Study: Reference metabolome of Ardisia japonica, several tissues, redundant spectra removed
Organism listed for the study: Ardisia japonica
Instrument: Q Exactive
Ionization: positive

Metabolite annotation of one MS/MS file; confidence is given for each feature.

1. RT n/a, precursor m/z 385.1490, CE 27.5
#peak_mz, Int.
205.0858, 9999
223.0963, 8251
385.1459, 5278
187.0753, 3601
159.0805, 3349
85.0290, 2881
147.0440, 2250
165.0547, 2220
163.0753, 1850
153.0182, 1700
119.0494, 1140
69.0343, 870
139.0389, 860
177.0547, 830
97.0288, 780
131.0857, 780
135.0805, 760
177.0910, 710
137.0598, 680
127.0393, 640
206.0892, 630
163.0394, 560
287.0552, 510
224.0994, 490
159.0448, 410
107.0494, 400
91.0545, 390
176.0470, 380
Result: No confident match or formula.

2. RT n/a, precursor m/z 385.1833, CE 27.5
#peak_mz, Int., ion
385.1830, 9999, C17H30NaO8+ (precursor)
245.0632, 2090, C8H14NaO7+ (loss of C9H16O)
203.0528, 80, 
205.1207, 80, 
246.0674, 60, 
Result: Ion formula C17H30NaO8+; adduct and structure open. Confidence 0.93.

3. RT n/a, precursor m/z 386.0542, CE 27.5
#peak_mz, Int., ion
289.0704, 9999, C15H13O6+ (loss of H3NO3S)
153.0183, 6000, C7H5O4+
149.0234, 5351, C8H5O3+
243.0653, 5097, C14H11O4+ (loss of CH5NO5S)
215.0703, 5068, C13H11O3+ (loss of C2H5NO6S)
271.0600, 2690, 
107.0496, 2300, C7H7O+
81.0706, 770, C6H9+
167.0337, 670, C8H7O4+
195.0293, 530, C9H7O5+ (loss of C6H9NO4S)
290.0739, 490, 
205.1000, 470, 
207.0995, 450, 
206.1028, 380, 
244.0686, 380, 
135.0449, 350, 
121.0290, 330, 
216.0722, 330, 
169.0651, 320, 
151.0391, 310, 
111.0447, 300, 
154.0220, 290, 
137.0601, 250, 
211.0420, 250, 
82.0740, 240, 
93.0705, 240, 
119.0493, 240, 
225.0669, 240, 
Result: Likely formula C15H12O9S ([M+NH4]+, ion C15H16NO9S+). Confidence 0.99.
Ranked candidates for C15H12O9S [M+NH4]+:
- O=C1c2c(O)cc(O)cc2OC(c2ccc(O)cc2)C1OS(=O)(=O)O: 0.14
- O=C1c2c(O)cc(O)cc2OC(c2cccc(O)c2)C1OS(=O)(=O)O: 0.10
- none of these: 0.76
